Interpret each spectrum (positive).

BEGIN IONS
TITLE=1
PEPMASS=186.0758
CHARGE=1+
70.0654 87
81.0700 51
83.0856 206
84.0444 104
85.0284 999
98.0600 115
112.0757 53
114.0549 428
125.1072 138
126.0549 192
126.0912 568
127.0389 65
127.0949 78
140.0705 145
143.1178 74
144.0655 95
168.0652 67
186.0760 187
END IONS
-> Ion formula C8H12NO4+; adduct and structure open. Confidence 0.99. Observed at 4 s.
Fragment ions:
  70.0654 = C4H8N+
  81.0700 = C6H9+
  83.0856 = C6H11+
  84.0444 = C4H6NO+
  85.0284 = C4H5O2+
  98.0600 = C5H8NO+ (loss of C3H4O3)
  112.0757 = C6H10NO+ (loss of C2H2O3)
  114.0549 = C5H8NO2+ (loss of C3H4O2)
  126.0549 = C6H8NO2+ (loss of C2H4O2)
  127.0389 = C6H7O3+ (loss of C2H5NO)
  140.0705 = C7H10NO2+ (loss of CH2O2)
  144.0655 = C6H10NO3+ (loss of C2H2O)
  168.0652 = C8H10NO3+ (loss of H2O)
  186.0760 = C8H12NO4+ precursor

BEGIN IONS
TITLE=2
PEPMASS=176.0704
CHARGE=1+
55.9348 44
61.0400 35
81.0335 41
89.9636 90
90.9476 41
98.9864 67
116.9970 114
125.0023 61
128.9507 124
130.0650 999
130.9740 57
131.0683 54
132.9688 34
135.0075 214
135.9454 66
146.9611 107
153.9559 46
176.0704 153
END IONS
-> Likely formula C10H9NO2 ([M+H]+, ion C10H10NO2+). Confidence 0.97. Observed at 26 s.
Fragment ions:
  81.0335 = C5H5O+ (loss of C5H5NO)
  130.0650 = C9H8N+ (loss of CH2O2)
  176.0704 = C10H10NO2+ precursor
Possible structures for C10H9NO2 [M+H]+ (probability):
  Indole-3-acetic acid, O=C(O)Cc1c[nH]c2ccccc12 0.28
  not listed 0.72

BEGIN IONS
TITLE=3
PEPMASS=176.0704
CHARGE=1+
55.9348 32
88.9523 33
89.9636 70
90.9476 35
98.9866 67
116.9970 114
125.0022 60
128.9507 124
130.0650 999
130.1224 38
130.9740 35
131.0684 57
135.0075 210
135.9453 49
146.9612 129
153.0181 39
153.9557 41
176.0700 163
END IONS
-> Likely formula C10H9NO2 ([M+H]+, ion C10H10NO2+). Confidence 0.98. Observed at 52 s.
Fragment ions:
  130.0650 = C9H8N+ (loss of CH2O2)
  176.0700 = C10H10NO2+ precursor
Possible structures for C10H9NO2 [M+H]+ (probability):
  Indole-3-acetic acid, O=C(O)Cc1c[nH]c2ccccc12 0.28
  not listed 0.72

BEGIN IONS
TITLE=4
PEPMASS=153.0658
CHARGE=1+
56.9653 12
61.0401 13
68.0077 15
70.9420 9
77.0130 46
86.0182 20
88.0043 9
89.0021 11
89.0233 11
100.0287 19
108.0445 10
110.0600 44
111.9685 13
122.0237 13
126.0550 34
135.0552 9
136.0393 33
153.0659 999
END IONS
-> N1-Methyl-2-pyridone-5-carboxamide, Cn1cc(C(N)=O)ccc1=O or a close isomer (C7H8N2O2, [M+H]+). Confidence 0.92. Observed at 125 s.
Fragment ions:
  77.0130 = C4HN2+ (loss of C3H8O2)
  108.0445 = C6H6NO+ (loss of CH3NO)
  110.0600 = C6H8NO+ (loss of HNCO)
  122.0237 = C6H4NO2+ (loss of CH5N)
  126.0550 = C6H8NO2+ (loss of HCN)
  135.0552 = C7H7N2O+ (loss of H2O)
  136.0393 = C7H6NO2+ (loss of NH3)
  153.0659 = C7H9N2O2+ precursor
Possible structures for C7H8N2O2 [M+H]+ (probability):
  N1-Methyl-2-pyridone-5-carboxamide, Cn1cc(C(N)=O)ccc1=O 0.43
  not listed 0.57

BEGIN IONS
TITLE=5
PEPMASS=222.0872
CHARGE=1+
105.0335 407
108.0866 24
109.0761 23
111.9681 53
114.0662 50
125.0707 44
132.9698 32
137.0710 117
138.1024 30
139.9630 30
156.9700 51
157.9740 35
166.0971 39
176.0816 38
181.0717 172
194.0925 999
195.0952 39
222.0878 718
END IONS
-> Formula C10H11N3O3 ([M+H]+), rings plus double bonds: 7. No structure assigned. Observed at 161 s.
Fragment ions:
  105.0335 = C7H5O+
  114.0662 = C4H8N3O+
  125.0707 = C6H9N2O+ (loss of C4H3NO2)
  137.0710 = C7H9N2O+ (loss of C3H3NO2)
  194.0925 = C9H12N3O2+ (loss of CO)
  222.0878 = C10H12N3O3+ precursor

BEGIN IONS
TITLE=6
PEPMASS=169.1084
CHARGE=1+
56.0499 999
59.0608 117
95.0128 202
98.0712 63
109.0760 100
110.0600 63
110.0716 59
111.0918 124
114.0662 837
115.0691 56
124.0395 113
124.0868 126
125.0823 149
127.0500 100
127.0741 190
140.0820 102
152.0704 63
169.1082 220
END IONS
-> Ion formula C7H13N4O+; adduct and structure open. Confidence 0.91. Observed at 165 s.
Fragment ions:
  56.0499 = C3H6N+
  59.0608 = C2H7N2+
  98.0712 = C4H8N3+ (loss of C3H5NO)
  109.0760 = C6H9N2+ (loss of CH4N2O)
  110.0600 = C6H8NO+ (loss of CH5N3)
  110.0716 = C5H8N3+ (loss of C2H5NO)
  111.0918 = C6H11N2+ (loss of CH2N2O)
  114.0662 = C4H8N3O+ (loss of C3H5N)
  124.0868 = C6H10N3+ (loss of CH3NO)
  125.0823 = C5H9N4+ (loss of C2H4O)
  140.0820 = C6H10N3O+ (loss of CH3N)
  169.1082 = C7H13N4O+ precursor

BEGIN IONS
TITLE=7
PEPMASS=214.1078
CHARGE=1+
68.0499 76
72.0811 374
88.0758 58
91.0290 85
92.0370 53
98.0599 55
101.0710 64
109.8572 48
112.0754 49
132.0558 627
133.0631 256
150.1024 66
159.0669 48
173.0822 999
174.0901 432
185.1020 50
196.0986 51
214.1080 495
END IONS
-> Ion formula C11H12N5+; adduct and structure open. Confidence 0.99. Observed at 201 s.
Fragment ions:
  68.0499 = C4H6N+
  91.0290 = C5H3N2+
  132.0558 = C7H6N3+ (loss of C4H6N2)
  133.0631 = C7H7N3+•
  159.0669 = C8H7N4+ (loss of C3H5N)
  173.0822 = C9H9N4+ (loss of C2H3N)
  174.0901 = C9H10N4+•
  214.1080 = C11H12N5+ precursor

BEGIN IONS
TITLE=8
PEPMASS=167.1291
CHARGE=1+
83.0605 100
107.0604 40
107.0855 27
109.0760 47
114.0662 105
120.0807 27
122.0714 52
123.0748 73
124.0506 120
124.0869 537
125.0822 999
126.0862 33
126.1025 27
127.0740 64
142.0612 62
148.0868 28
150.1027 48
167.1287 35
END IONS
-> Ion formula C8H15N4+; adduct and structure open. Confidence 1.00. Observed at 203 s.
Fragment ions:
  83.0605 = C4H7N2+ (loss of C4H8N2)
  109.0760 = C6H9N2+ (loss of C2H6N2)
  122.0714 = C6H8N3+ (loss of C2H7N)
  124.0869 = C6H10N3+ (loss of C2H5N)
  125.0822 = C5H9N4+ (loss of C3H6)
  150.1027 = C8H12N3+ (loss of NH3)
  167.1287 = C8H15N4+ precursor

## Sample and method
Acquired on: Q Exactive
Sample: method: C18 RP-UHPLC positive mode, Q Exactive; run type: blank
Study: SEED Grants - - Urine
Tags: GNPS, Urine, SEED Grants, Metabolomics
